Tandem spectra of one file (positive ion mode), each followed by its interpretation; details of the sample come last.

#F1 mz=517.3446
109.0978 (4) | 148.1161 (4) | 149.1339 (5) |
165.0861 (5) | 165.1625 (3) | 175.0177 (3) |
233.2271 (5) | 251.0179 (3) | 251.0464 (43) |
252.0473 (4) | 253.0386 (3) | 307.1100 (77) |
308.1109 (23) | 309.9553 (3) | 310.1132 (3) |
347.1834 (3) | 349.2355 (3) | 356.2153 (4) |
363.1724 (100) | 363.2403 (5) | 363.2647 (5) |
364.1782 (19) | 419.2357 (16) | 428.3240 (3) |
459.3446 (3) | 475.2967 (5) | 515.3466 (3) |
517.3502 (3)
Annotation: Assigned ions: 363.1724 C20H28O4P+, 307.1100 C16H20O4P+, 251.0464 C12H12O4P+. Likely formula C31H49O4P ([M+H]+, ion C31H50O4P+). Estimated probability 0.93. RT 8.9 min.
Structure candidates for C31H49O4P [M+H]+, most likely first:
0.14 CC(C)OP(=O)(Oc1ccc(C(C)(C)C)cc1C(C)(C)C)Oc1ccc(C(C)(C)C)cc1C(C)(C)C (in silico)
0.06 CCCOP(=O)(Oc1ccc(C(C)(C)C)cc1C(C)(C)C)Oc1ccc(C(C)(C)C)cc1C(C)(C)C (in silico)
0.80 not listed

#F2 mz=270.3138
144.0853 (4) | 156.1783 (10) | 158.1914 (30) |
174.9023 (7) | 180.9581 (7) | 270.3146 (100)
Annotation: Ion formula C18H40N+; adduct and structure open. Estimated probability 0.91. RT 5.8 min.

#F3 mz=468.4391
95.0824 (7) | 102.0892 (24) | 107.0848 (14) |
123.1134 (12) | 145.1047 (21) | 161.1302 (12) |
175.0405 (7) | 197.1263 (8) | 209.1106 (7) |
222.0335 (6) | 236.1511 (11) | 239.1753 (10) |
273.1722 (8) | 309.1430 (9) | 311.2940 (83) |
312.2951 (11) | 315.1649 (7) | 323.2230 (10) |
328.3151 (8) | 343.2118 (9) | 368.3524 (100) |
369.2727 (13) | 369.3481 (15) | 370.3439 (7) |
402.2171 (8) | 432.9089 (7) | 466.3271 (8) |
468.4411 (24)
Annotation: Peaks explained: 369.3481 C27H45+, 368.3524 C23H46NO2+, 311.2940 C20H39O2+, 107.0848 C8H11+. Ion formula C29H58NO3+; adduct and structure open. Estimated probability 0.91. RT 7.4 min.

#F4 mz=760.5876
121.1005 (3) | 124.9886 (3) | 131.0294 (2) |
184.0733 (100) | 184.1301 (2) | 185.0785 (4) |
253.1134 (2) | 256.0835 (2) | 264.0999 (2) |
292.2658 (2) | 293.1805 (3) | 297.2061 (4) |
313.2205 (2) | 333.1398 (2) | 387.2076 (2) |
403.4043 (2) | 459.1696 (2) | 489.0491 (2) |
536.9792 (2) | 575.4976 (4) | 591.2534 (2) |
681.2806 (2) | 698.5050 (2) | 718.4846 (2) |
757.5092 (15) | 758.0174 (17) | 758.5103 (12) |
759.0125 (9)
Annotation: Fragments are those of a phosphatidylcholine. Mass fits PC 34:1, C42H82NO8P, as [M+H]+. Sum composition; the individual chains are not resolved. RT 8.6 min.

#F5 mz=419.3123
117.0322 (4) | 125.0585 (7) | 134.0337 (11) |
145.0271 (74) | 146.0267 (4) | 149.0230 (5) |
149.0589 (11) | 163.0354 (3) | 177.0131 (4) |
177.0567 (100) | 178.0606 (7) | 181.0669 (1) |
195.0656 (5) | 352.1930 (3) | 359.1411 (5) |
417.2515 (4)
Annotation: Peaks explained: 195.0656 C10H11O4+, 149.0589 C9H9O2+, 145.0271 C9H5O2+, 117.0322 C8H5O+. [M+H]+, C26H42O4, CCCCCCCCCCCCCCCCOC(=O)C=Cc1ccc(O)c(OC)c1, hexadecyl (E)-3-(4-hydroxy-3-methoxyphenyl)prop-2-enoate [level 2] Branching and double-bond position are not determined by this spectrum. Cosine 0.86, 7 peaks. RT 8.8 min.

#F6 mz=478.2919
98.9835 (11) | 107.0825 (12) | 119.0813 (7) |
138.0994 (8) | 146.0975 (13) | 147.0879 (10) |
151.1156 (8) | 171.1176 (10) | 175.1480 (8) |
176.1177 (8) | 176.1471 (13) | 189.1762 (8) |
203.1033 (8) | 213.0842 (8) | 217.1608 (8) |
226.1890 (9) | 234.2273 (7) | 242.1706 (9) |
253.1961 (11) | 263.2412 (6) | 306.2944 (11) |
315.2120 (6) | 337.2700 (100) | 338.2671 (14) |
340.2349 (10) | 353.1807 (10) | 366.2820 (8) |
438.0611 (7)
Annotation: Main product ions: 338.2671 C20H36NO3+, 146.0975 C10H12N+. Fragments are those of a lysophosphatidylethanolamine. Mass fits LPE 18:2, C23H44NO7P, as [M+H]+. RT 5.7 min.

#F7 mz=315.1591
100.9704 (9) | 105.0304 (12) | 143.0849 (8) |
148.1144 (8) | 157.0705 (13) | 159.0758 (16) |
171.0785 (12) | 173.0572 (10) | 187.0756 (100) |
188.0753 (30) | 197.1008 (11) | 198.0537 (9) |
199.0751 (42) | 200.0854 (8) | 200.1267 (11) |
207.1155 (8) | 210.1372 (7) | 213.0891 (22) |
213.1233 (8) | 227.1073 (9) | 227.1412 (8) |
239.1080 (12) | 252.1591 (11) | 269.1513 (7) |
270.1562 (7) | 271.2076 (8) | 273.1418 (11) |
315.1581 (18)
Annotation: Fragment formulas: 199.0751 C13H11O2+, 187.0756 C12H11O2+. Likely formula C19H22O4 ([M+H]+, ion C19H23O4+). Estimated probability 0.98. RT 4.7 min.
Structure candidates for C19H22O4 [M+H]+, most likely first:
0.48 CC(=O)c1ccc2c(c1)C(=O)CC1C(C)(C(=O)O)CCCC21C
0.52 not listed

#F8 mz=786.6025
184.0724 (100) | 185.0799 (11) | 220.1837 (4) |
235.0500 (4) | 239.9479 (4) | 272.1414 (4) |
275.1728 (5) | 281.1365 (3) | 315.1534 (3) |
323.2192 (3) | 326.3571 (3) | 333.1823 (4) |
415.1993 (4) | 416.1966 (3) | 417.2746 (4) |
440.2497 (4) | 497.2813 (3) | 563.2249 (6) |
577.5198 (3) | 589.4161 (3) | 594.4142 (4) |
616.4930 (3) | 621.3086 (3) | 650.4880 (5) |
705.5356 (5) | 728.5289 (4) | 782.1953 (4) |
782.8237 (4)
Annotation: Assigned ions: 594.4142 C30H61NO8P+, 185.0799 C9H13O4+, 184.0724 C5H15NO4P+. Lipid: PC 36:2 (C44H84NO8P, [M+H]+). Only the total of carbons and double bonds is known. RT 9.2 min.

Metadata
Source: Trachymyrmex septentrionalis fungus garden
MS platform: maXis
Sample metadata: material: fungus garden; method: reverse phase C18, ESI positive, maXis Q-TOF; extract: dichloromethane-methanol 2:1; latitude and longitude as deposited: 30.34 N, 84.25 W
Study: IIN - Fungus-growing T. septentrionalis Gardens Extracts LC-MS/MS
